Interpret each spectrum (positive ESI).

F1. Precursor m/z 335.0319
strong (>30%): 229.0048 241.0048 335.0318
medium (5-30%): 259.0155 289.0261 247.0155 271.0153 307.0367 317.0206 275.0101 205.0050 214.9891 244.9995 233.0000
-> Level 4: C15H12O7P+. RT = 0.3 min.
Peaks:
m/z 335.0318 C15H12O7P+ precursor
m/z 317.0206 C15H10O6P+ loss of H2O
m/z 307.0367 C14H12O6P+ loss of CO
m/z 289.0261 C14H10O5P+ loss of CH2O2
m/z 275.0101 C13H8O5P+ loss of C2H4O2
m/z 271.0153 C14H8O4P+ loss of CH2O2 + H2O
m/z 259.0155 C13H8O4P+ loss of C2H4O3
m/z 247.0155 C12H8O4P+ loss of C3H4O3
m/z 233.0000 C11H6O4P+
m/z 205.0050 C10H6O3P+

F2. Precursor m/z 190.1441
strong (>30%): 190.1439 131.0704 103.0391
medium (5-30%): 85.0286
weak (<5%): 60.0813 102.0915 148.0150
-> Composition C9H20NO3+; not identified further. RT = 0.3 min.
Peaks:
m/z 190.1439 C9H20NO3+ precursor
m/z 131.0704 C6H11O3+ loss of C3H9N
m/z 103.0391 C4H7O3+ loss of C5H13N
m/z 85.0286 C4H5O2+
m/z 60.0813 C3H10N+

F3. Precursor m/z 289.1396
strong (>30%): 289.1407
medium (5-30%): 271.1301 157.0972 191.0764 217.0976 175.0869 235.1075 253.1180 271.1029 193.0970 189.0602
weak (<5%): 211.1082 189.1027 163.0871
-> Ion C12H21N2O6+, likely [M+H]+ of C12H20N2O6; structure open. Likely class: Diazines. RT = 0.4 min.
Peaks:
m/z 289.1407 C12H21N2O6+ precursor
m/z 271.1301 C12H19N2O5+ loss of H2O
m/z 253.1180 C12H17N2O4+ loss of 2 H2O
m/z 235.1075 C12H15N2O3+ loss of 3 H2O
m/z 217.0976 C12H13N2O2+ loss of H8O4
m/z 211.1082 C10H15N2O3+ loss of C2H6O3
m/z 193.0970 C10H13N2O2+ loss of C2H8O4
m/z 189.1027 C11H13N2O+
m/z 175.0869 C10H11N2O+
m/z 163.0871 C9H11N2O+
m/z 157.0972 C7H13N2O2+

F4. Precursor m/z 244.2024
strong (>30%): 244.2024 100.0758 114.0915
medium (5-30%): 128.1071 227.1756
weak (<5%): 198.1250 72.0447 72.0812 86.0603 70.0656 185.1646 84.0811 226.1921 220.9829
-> Composition C12H26N3O2+; not identified further. Likely class: Carboxylic acids and derivatives. RT = 0.4 min.
Peaks:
m/z 244.2024 C12H26N3O2+ precursor
m/z 227.1756 C12H23N2O2+ loss of NH3
m/z 128.1071 C7H14NO+
m/z 114.0915 C6H12NO+
m/z 100.0758 C5H10NO+

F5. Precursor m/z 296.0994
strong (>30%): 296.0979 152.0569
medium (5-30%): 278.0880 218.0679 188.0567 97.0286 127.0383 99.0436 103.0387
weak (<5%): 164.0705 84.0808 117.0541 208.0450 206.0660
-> Ion C11H14N5O5+, likely [M+H]+ of C11H13N5O5; structure open. RT = 0.4 min.
Peaks:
m/z 296.0979 C11H14N5O5+ precursor
m/z 278.0880 C11H12N5O4+ loss of H2O
m/z 218.0679 C9H8N5O2+ loss of C2H6O3
m/z 188.0567 C8H6N5O+
m/z 164.0705 C9H10NO2+
m/z 152.0569 C5H6N5O+
m/z 127.0383 C6H7O3+
m/z 117.0541 C5H9O3+
m/z 103.0387 C4H7O3+
m/z 99.0436 C5H7O2+
m/z 97.0286 C5H5O2+
m/z 84.0808 C5H10N+

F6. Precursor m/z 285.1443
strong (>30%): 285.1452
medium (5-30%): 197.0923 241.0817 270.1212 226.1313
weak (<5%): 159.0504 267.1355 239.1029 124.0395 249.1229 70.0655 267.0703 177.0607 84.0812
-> C13H20N2O5, [M+H]+: Palythene or an isomer (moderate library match). CC=CNC1=C(OC)C(=NCC(=O)O)CC(O)(CO)C1 The isomer CCC=NC1=C(OC)C(=NCC(=O)O)CC(O)(CO)C1 fits about as well. RT = 0.4 min.
Peaks:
m/z 285.1452 C13H21N2O5+ precursor
m/z 270.1212 C12H18N2O5+•
m/z 241.0817 C10H13N2O5+ loss of C3H8
m/z 239.1029 C11H15N2O4+ loss of C2H6O
m/z 226.1313 C11H18N2O3+•
m/z 197.0923 C9H13N2O3+ loss of C4H8O2

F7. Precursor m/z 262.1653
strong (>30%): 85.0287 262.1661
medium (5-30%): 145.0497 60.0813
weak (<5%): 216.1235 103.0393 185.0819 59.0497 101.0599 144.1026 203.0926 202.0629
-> Level 3: CAR 5:0;O | C12H23NO5 | [M+H]+. RT = 0.4 min.
Peaks:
m/z 262.1661 C12H24NO5+ precursor
m/z 216.1235 C10H18NO4+ loss of C2H6O
m/z 145.0497 C6H9O4+
m/z 103.0393 C4H7O3+
m/z 85.0287 C4H5O2+
m/z 60.0813 C3H10N+

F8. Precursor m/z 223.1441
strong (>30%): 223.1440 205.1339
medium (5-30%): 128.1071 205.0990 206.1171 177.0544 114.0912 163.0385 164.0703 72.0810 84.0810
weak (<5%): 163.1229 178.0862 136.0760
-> Composition C12H19N2O2+; not identified further. RT = 0.5 min.
Peaks:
m/z 223.1440 C12H19N2O2+ precursor
m/z 206.1171 C12H16NO2+ loss of NH3
m/z 205.1339 C12H17N2O+ loss of H2O
m/z 178.0862 C10H12NO2+ loss of C2H7N
m/z 164.0703 C9H10NO2+ loss of C3H9N
m/z 163.1229 C10H15N2+ loss of C2H4O2
m/z 136.0760 C8H10NO+ loss of C4H9NO
m/z 128.1071 C7H14NO+ loss of C5H5NO
m/z 114.0912 C6H12NO+
m/z 84.0810 C5H10N+
m/z 72.0810 C4H10N+

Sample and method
Sample origin: Homo sapiens
MS platform: Q Exactive
Preparation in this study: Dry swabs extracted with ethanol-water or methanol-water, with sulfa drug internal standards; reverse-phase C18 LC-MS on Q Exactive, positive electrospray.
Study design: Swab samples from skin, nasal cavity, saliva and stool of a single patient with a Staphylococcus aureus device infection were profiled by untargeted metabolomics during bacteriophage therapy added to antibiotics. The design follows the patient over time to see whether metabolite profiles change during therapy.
This injection: method: C18 reverse phase, positive ESI, Q Exactive; material: feces swab; treatment: bacteriophage therapy with antibiotics; clinical group: Staphylococcus aureus device infection; time: day 10; extract: ethanol-water (9:1)
Title: Bacteriophage
MassIVE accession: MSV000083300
